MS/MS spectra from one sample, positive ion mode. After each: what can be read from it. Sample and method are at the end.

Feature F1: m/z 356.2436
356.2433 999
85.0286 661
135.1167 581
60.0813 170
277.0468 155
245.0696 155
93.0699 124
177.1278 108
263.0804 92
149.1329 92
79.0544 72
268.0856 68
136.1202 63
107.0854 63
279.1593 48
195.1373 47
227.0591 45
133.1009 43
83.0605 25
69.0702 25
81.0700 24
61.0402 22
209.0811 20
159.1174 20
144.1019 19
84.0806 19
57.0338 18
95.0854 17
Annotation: Fragment formulas: 135.1167 C10H15+, 93.0699 C7H9+, 85.0286 C4H5O2+, 60.0813 C3H10N+. Lipid: CAR 12:2;O (C19H33NO5, [M+H]+). Elutes at 2.7 min.

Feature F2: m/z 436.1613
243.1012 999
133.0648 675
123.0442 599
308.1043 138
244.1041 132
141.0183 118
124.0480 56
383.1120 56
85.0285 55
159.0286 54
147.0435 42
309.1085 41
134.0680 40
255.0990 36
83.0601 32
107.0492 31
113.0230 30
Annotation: Ion C21H26NO9+, likely [M+NH4]+ of C21H22O9; structure open. Class: Isoflavonoids. Elutes at 2.9 min.
Chance of each structure for C21H22O9 [M+NH4]+: Equol 7-O-glucuronide, O=C(O)C1OC(Oc2ccc3c(c2)OCC(c2ccc(O)cc2)C3)C(O)C(O)C1O 0.27; Equol 4'-O-glucuronide, O=C(O)C1OC(Oc2ccc(C3COc4cc(O)ccc4C3)cc2)C(O)C(O)C1O 0.09; something else 0.64

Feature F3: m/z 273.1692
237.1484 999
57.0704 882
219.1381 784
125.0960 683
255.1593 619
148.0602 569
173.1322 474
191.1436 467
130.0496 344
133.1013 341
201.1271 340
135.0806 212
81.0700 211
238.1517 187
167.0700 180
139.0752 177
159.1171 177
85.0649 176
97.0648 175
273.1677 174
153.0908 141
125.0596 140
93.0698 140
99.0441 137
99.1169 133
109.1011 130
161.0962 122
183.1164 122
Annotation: Ion C14H25O5+, likely [M+H]+ of C14H24O5; structure open. Elutes at 3.0 min.

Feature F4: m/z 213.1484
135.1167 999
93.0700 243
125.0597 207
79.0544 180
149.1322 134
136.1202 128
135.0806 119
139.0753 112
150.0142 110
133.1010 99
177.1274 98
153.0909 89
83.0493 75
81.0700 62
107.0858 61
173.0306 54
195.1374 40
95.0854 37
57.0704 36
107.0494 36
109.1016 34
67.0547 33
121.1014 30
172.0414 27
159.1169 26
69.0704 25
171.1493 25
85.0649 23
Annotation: The ion is C12H21O3+. Elutes at 3.2 min.

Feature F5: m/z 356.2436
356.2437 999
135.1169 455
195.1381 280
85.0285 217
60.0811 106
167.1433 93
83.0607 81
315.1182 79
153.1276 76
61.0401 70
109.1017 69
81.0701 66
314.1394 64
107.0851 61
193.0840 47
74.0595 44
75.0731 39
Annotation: Lipid: CAR 12:2;O (C19H33NO5, [M+H]+). Elutes at 3.3 min.

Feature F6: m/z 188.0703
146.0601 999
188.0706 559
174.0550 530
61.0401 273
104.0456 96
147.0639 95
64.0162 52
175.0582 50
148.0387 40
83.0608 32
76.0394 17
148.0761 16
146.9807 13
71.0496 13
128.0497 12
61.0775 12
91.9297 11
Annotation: The ion is C11H10NO2+. Elutes at 3.4 min.

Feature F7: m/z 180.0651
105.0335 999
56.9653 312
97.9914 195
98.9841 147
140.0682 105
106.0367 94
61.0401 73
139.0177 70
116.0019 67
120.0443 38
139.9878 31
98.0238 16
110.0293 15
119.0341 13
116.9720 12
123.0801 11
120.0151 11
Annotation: The ion is C9H10NO3+. Class: Benzene and substituted derivatives. Elutes at 3.6 min.

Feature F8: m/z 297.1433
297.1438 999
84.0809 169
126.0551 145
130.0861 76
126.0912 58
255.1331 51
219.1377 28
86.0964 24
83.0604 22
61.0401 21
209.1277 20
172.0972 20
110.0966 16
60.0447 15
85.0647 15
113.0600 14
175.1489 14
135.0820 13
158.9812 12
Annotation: Ion C14H21N2O5+, likely [M+H]+ of C14H20N2O5; structure open. Class: Carboxylic acids and derivatives. Elutes at 3.7 min.
Chance of each structure: CC(=O)NC(CCCCn1ccc(=O)c(O)c1C)C(=O)O as [M+H]+ (in silico) 0.07; CC(=O)NC(CCCC[n+]1cc(O)cc(CO)c1)C(=O)O as [M]+ 0.06; CC(=O)NC(CCCCn1cc(O)c(=O)cc1C)C(=O)O as [M+H]+ (in silico) 0.05; something else 0.82

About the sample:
Organism: Rattus norvegicus
MS platform: Q Exactive
Preparation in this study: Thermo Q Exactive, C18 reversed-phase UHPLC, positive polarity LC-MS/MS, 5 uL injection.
Run details: material: urine; method: C18 RP-UHPLC, Q Exactive, positive mode
Keywords: Urine, Plasma, metabolomics
MassIVE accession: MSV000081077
